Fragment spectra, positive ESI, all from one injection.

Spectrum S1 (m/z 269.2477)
95.0862 [100.0] C7H11+; 109.1017 [88.4] C8H13+; 123.1172 [78.9] C9H15+; 69.0707 [78.5] C5H9+; 127.1121 [64.8] C8H15O+; 57.0707 [56.8] C4H9+; 121.1017 [55.0] C9H13+; 111.1172 [52.8] C8H15+
Result: The ion is C17H33O2+. RT 2.0 min. Energy setting: 30.

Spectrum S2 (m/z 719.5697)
184.0735 [100.0] C5H15NO4P+; 185.0770 [9.8]; 86.0972 [6.8] C5H12N+; 125.0001 [3.7]
Result: C39H80N2O7P+; most likely C39H79N2O7P as [M+H]+. No structure assigned. RT 2.6 min. Energy setting: 30.

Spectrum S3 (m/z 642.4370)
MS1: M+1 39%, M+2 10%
91.0549 [100.0] C7H7+; 129.0549 [17.2] C6H9O3+; 105.0341 [13.8] C7H5O+; 111.0444 [12.8] C6H7O2+; 69.0343 [8.2] C4H5O+; 83.0499 [5.7] C5H7O+; 81.0344 [4.7] C5H5O+; 95.0864 [4.6] C7H11+; 57.0708 [4.5] C4H9+; 71.0865 [4.5] C5H11+; 413.3260 [3.8]; 267.2686 [3.5]; 109.1016 [3.3]; 97.1018 [3.0]; 83.0862 [3.0]; 92.1014 [2.9]; 59.0613 [2.6]; 85.1020 [2.6]
Result: C38H60NO7+; most likely C38H56O7 as [M+NH4]+. No structure assigned. RT 2.5 min. Energy setting: 30.
Structure candidates for C38H56O7 [M+NH4]+, most likely first: CCCCCCCCCCCCCCCCCC(=O)OCC(O)C1OC(c2ccccc2)OC2COC(c3ccccc3)OC21: 0.12 | CC(C)CCCCCCCCCCCCCCC(=O)OCC(O)C1OC(c2ccccc2)OC2COC(c3ccccc3)OC21: 0.04 | other: 0.84

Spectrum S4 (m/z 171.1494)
171.1497 [100.0] precursor; 89.0717 [74.3] C3H9N2O+ (C6H10 lost); 72.0452 [58.8] C3H6NO+ (C6H13N lost); 111.0809 [41.2] C7H11O+ (C2H8N2 lost); 83.0863 [22.9] C6H11+ (C3H8N2O lost); 125.0960 [17.0] C8H13O+ (CH6N2 lost); 93.0707 [13.4] C7H9+ (C2H10N2O lost); 97.0652 [12.8] C6H9O+ (C3H10N2 lost); 55.0552 [12.8] C4H7+; 101.0604 [12.4]; 135.0447 [10.6]; 111.0442 [10.2]; 107.0862 [9.7] C8H11+ (CH8N2O lost); 113.0603 [9.1]; 52.9810 [7.0]; 59.9676 [6.9]; 57.0346 [6.6] C3H5O+; 57.0710 [6.0] C4H9+
Result: C9H19N2O+; most likely C9H18N2O as [M+H]+. No structure assigned. RT 2.4 min. Energy setting: 30.
Structure candidates for C9H18N2O [M+H]+, most likely first: 3-Cyclohexyl-1,1-dimethylurea, CN(C)C(=O)NC1CCCCC1: 0.22 | other: 0.78

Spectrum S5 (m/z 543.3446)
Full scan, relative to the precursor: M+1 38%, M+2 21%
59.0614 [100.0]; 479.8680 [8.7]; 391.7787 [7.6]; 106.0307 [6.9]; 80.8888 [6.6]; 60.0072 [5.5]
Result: Unassigned. RT 1.9 min. Energy setting: 30.

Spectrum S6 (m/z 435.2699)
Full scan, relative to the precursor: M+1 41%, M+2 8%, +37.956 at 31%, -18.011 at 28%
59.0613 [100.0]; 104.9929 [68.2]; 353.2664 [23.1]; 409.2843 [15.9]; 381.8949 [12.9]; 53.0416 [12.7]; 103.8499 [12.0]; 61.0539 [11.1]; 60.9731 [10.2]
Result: Unassigned. RT 2.1 min. Energy setting: 30.

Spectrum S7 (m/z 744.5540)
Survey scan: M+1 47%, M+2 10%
184.0735 [100.0] C5H15NO4P+; 86.0971 [8.3] C5H12N+; 125.0001 [3.5]; 92.1037 [2.9]
Result: The ion is C41H79NO8P+. RT 2.7 min. Energy setting: 30.

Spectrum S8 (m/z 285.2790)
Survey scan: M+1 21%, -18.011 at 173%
57.0709 [100.0] C4H9+; 71.0864 [75.7] C5H11+; 85.1018 [40.8] C6H13+; 89.0603 [35.9]; 103.0759 [34.4] C5H11O2+; 69.0707 [26.2] C5H9+; 83.0863 [24.5] C6H11+; 55.0552 [20.9] C4H7+; 95.0860 [17.8] C7H11+; 97.1019 [17.3] C7H13+; 81.0707 [16.9] C6H9+; 285.2777 [15.3] precursor; 107.0862 [13.7] C8H11+; 109.1015 [13.6] C8H13+; 92.1025 [13.4]; 135.1171 [12.6] C10H15+; 121.1014 [11.5] C9H13+; 97.0655 [11.4] C6H9O+
Result: The ion is C18H37O2+. Class: Fatty Acyls. RT 2.2 min. Energy setting: 30.

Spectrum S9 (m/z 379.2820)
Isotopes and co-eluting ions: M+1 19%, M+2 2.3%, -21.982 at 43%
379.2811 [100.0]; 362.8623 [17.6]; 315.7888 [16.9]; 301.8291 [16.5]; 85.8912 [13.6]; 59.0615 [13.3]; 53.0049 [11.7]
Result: Not annotated. RT 2.1 min. Energy setting: 30.

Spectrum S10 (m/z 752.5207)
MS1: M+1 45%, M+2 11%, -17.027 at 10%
184.0735 [100.0]; 86.0972 [10.1] C5H12N+; 92.1016 [9.5]; 59.0614 [4.7]; 706.0212 [3.7]; 325.0642 [3.3]; 125.0002 [3.3]; 142.9610 [3.0]; 549.9114 [2.9]; 355.6993 [2.8]; 635.2075 [2.7]; 162.9673 [2.7]; 478.1057 [2.7]; 579.7299 [2.5]
Result: The ion is C40H76NNaO8P+. Class: Glycerophospholipids. This ion alone may not settle the call. RT 2.5 min. Energy setting: 30.

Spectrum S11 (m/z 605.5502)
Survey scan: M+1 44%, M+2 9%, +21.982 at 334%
95.0860 [100.0] C7H11+; 605.5510 [72.9] precursor; 81.0706 [63.0] C6H9+; 71.0864 [59.0] C5H11+; 57.0709 [58.7] C4H9+; 109.1014 [55.2] C8H13+; 83.0863 [55.1] C6H11+; 69.0708 [50.3] C5H9+; 97.1017 [48.1] C7H13+; 67.0550 [41.7] C5H7+; 85.1020 [40.0] C6H13+; 59.0613 [30.6]; 123.1174 [22.0] C9H15+; 135.1170 [21.8] C10H15+; 265.2533 [21.4] C18H33O+; 111.1174 [21.2] C8H15+; 121.1018 [20.3] C9H13+; 55.0552 [20.2] C4H7+
Result: C39H73O4+; most likely C39H74O5 as [M+H-H2O]+. No structure assigned. Class: Glycerolipids. RT 2.6 min. Energy setting: 30.

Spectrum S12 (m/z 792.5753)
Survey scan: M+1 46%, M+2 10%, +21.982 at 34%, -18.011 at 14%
603.5367 [100.0] C39H71O4+; 184.0737 [27.9] C5H15NO4P+; 95.0861 [24.6] C7H11+; 83.0863 [19.3] C6H11+; 121.1016 [17.3] C9H13+; 265.2532 [13.8] C18H33O+; 339.2911 [13.3] C21H39O3+; 97.1015 [12.3] C7H13+; 69.0708 [11.2] C5H9+; 109.1018 [11.2] C8H13+; 502.3680 [10.5] C27H53NO5P+; 200.8211 [10.5]; 298.3234 [10.3]; 67.0554 [10.0] C5H7+; 199.1292 [10.0]; 121.1624 [9.8]
Result: The ion is C42H83NO10P+. Class: Glycerophospholipids. RT 2.6 min. Energy setting: 30.

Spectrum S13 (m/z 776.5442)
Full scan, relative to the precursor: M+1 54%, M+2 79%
184.0734 [100.0]; 591.5342 [76.8]; 95.0862 [28.9] C7H11+; 81.0706 [21.8] C6H9+; 109.1016 [20.3] C8H13+; 57.0708 [15.9] C4H9+; 69.0706 [15.7] C5H9+; 83.0862 [15.3] C6H11+; 97.1020 [13.7] C7H13+; 71.0863 [13.3] C5H11+; 121.1013 [11.1] C9H13+; 86.0973 [10.7]; 67.0553 [10.5] C5H7+; 85.1016 [9.3] C6H13+; 123.1169 [7.9] C9H15+; 101.0230 [6.9] C4H5O3+; 265.2510 [6.3]; 182.1380 [6.0]
Result: [M+H]+ of PS 35:1, C41H78NO10P (rule-based lipid annotation). RT 2.6 min. Energy setting: 30.

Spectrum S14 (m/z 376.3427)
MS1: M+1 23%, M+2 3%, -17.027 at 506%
341.3054 [100.0]; 71.0864 [60.3] C5H11+; 95.0862 [53.0] C7H11+; 57.0709 [52.6]; 85.1020 [45.6] C6H13+; 267.2685 [37.4]; 97.1018 [36.5] C7H13+; 109.1017 [35.8] C8H13+; 81.0707 [33.0] C6H9+; 83.0863 [26.0] C6H11+; 111.1173 [18.2] C8H15+; 123.1172 [15.9] C9H15+; 67.0552 [11.9]; 69.0707 [10.3]; 137.1327 [10.2] C10H17+; 285.2795 [10.1] C18H37O2+ (C3H9NO2 lost); 191.1071 [8.6]; 209.1180 [7.9]
Result: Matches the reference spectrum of MG 18:0: C21H42O4, ion [M+NH4]+. Branching and the place of the chain on the backbone are not determined. RT 2.2 min. Energy setting: 30.

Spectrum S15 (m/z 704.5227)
184.0735 [100.0] C5H15NO4P+; 185.0771 [13.3]; 86.0972 [7.5] C5H12N+; 125.0001 [3.8]
Result: C38H75NO8P+; most likely C38H74NO8P as [M+H]+. No structure assigned. RT 2.6 min. Energy setting: 30.

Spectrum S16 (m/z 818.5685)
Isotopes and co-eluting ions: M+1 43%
184.0735 [100.0] C5H15NO4P+; 86.0972 [6.9] C5H12N+; 633.5693 [5.6]; 124.9998 [3.7]; 789.4490 [3.6]; 778.0446 [3.5]; 748.3816 [3.4]; 494.7615 [3.3]; 132.8646 [3.2]; 147.9058 [3.1]; 90.0007 [2.7]
Result: The ion is C47H81NO8P+. RT 2.7 min. Energy setting: 30.

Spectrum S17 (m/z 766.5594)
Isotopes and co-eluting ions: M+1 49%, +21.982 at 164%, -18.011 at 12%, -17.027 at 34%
577.5202 [100.0] C37H69O4+; 95.0860 [17.7] C7H11+; 184.0740 [16.2]; 57.0709 [14.5] C4H9+; 83.0863 [14.3] C6H11+; 81.0706 [13.4] C6H9+; 109.1018 [11.8] C8H13+; 97.1018 [11.4] C7H13+; 71.0864 [11.1] C5H11+; 85.1020 [10.8] C6H13+; 69.0706 [10.3] C5H9+; 92.1045 [8.9]; 121.1015 [7.7] C9H13+; 239.2378 [7.6] C16H31O+; 67.0550 [7.2] C5H7+; 111.1171 [6.5] C8H15+; 577.4355 [6.4]; 123.1173 [5.5] C9H15+
Result: Fragments are those of a phosphatidylglycerol (or its isomer BMP). Mass fits PG 34:1, C40H77O10P, as [M+NH4]+. Only the total of carbons and double bonds is known. RT 2.5 min. Energy setting: 30.

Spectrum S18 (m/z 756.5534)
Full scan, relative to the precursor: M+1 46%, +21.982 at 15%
184.0735 [100.0] C5H15NO4P+; 86.0971 [7.9] C5H12N+; 125.0002 [3.2]
Result: [M+H]+ of PC 34:3, C42H78NO8P (rule-based lipid annotation). RT 2.6 min. Energy setting: 30.

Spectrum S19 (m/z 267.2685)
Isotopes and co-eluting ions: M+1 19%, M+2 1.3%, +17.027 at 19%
57.0709 [100.0] C4H9+; 95.0862 [77.7] C7H11+; 71.0864 [68.1] C5H11+; 81.0707 [48.0] C6H9+; 85.1019 [42.1] C6H13+; 109.1017 [36.5] C8H13+; 67.0551 [33.4] C5H7+; 83.0863 [25.0] C6H11+; 97.1018 [23.6] C7H13+; 69.0708 [23.2] C5H9+; 55.0553 [15.5] C4H7+; 123.1173 [10.7] C9H15+; 111.1177 [8.4] C8H15+; 98.9852 [6.8]; 137.1326 [4.2] C10H17+; 99.0815 [3.3]; 92.1025 [3.2]; 85.0659 [3.1]
Result: The ion is C18H35O+. RT 2.2 min. Energy setting: 30.

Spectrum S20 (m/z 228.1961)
95.0862 [100.0] C7H11+; 175.1480 [40.6]; 109.1016 [39.9] C8H13+; 83.0863 [38.5] C6H11+; 81.0708 [26.9] C6H9+; 97.1014 [26.0] C7H13+; 160.0096 [25.6]; 211.2492 [24.3]; 114.1349 [23.6]; 109.9321 [22.6]; 103.8740 [22.3]
Result: The ion is C13H26NO2+. RT 2.1 min. Energy setting: 30.

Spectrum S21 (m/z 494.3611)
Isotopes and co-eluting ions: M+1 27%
322.3470 [100.0]; 340.3582 [37.4] C22H46NO+; 476.3472 [16.0]; 494.3613 [12.2] precursor; 155.0105 [10.6] C3H8O5P+; 59.0615 [9.4]; 420.3209 [8.0]; 84.0816 [6.4] C5H10N+; 174.8350 [5.3]; 71.0178 [4.9]; 297.7855 [4.9]
Result: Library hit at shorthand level: LPE O-20:1 | C25H52NO6P | [M+H]+. Double-bond position and branching are not determined. RT 2.2 min. Energy setting: 30.

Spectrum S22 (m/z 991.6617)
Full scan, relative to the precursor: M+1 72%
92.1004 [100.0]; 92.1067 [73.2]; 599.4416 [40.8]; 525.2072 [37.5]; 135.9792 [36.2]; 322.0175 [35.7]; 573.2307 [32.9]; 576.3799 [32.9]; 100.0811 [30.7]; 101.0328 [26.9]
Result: Not annotated. RT 2.4 min. Energy setting: 30.

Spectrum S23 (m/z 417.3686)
59.0613 [100.0] C2H7N2+; 109.0650 [7.1] C7H9O+; 90.0704 [7.0]; 146.0184 [6.7]; 81.9051 [6.5]
Result: The ion is C23H49N2O4+. This ion alone may not settle the call. RT 2.2 min. Energy setting: 30.

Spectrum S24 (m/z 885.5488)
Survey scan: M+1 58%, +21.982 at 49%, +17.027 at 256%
625.5203 [100.0]; 339.2900 [94.8] C21H39O3+; 81.0707 [71.1] C6H9+; 95.0863 [69.1] C7H11+; 92.1017 [56.0]; 69.0707 [50.4] C5H9+; 67.0550 [42.8] C5H7+; 109.1017 [40.9] C8H13+; 93.0704 [37.4] C7H9+; 105.0704 [34.7] C8H9+; 83.0864 [33.1] C6H11+; 119.0859 [31.1] C9H11+; 121.1014 [30.8] C9H13+; 79.0552 [30.7] C6H7+; 341.3049 [29.8]; 97.1017 [26.1] C7H13+; 107.0859 [24.9] C8H11+; 131.0865 [23.0] C10H11+
Result: C47H82O13P+; most likely C47H81O13P as [M+H]+. No structure assigned. RT 2.5 min. Energy setting: 30.

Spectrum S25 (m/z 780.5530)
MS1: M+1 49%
184.0734 [100.0] C5H15NO4P+; 86.0971 [8.6] C5H12N+; 125.0000 [3.1]
Result: Fragments are those of a phosphatidylcholine. Mass fits PC 36:5, C44H78NO8P, as [M+H]+. Sum composition; the individual chains are not resolved. RT 2.7 min. Energy setting: 30.

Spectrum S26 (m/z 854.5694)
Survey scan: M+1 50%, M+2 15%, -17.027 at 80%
184.0735 [100.0] C5H15NO4P+; 92.1018 [16.7]; 86.0971 [12.8] C5H12N+; 566.1004 [5.6]; 416.9007 [4.7]; 145.0328 [4.2]; 67.0400 [3.8]; 62.9681 [3.7]
Result: PC 42:10, C50H80NO8P, [M+H]+; phosphatidylcholine by its class-specific fragments. Sum composition; the individual chains are not resolved. RT 2.6 min. Energy setting: 30.

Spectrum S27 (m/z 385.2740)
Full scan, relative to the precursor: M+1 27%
67.0551 [100.0] C5H7+; 81.0706 [95.9] C6H9+; 95.0860 [91.9] C7H11+; 91.0550 [90.4] C7H7+; 79.0550 [82.5] C6H7+; 93.0707 [73.4] C7H9+; 92.1024 [72.7]; 119.0859 [67.4] C9H11+; 105.0702 [50.5] C8H9+; 131.0858 [43.5] C10H11+; 107.0859 [43.2] C8H11+; 57.0344 [35.6] C3H5O+; 55.0551 [35.0] C4H7+; 145.1017 [33.7] C11H13+; 59.0614 [32.5]; 117.0704 [32.5] C9H9+; 385.2736 [32.1] precursor; 57.0708 [30.6] C4H9+
Result: The ion is C25H37O3+. RT 2.3 min. Energy setting: 30.

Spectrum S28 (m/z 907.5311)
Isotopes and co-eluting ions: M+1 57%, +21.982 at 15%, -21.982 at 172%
283.0196 [100.0] C6H13NaO9P+; 92.1026 [27.5]; 647.4884 [9.9] C37H68NaO7+; 203.0536 [9.6] C6H12NaO6+; 513.5432 [8.9] C37H69+; 226.2127 [7.7]; 118.9352 [7.6]; 186.9467 [7.4]
Result: C47H81NaO13P+; most likely C47H81O13P as [M+Na]+. No structure assigned. RT 2.4 min. Energy setting: 30.

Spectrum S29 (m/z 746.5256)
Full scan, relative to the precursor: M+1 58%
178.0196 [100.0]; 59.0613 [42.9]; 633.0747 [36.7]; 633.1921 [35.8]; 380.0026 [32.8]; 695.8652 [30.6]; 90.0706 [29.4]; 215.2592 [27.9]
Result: Unassigned. RT 1.9 min. Energy setting: 30.

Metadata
Organism: Homo sapiens
Instrument: Thermo Q Exactive Orbitrap
Sample metadata: material: melanoma cells; method: positive ion mode, C18 reversed phase; extract: methanol; strain: A375; chromatography: Reversed phase; Phenomenex Kinetex C18 (30 x 2.1mm,1.7 um)
Dataset: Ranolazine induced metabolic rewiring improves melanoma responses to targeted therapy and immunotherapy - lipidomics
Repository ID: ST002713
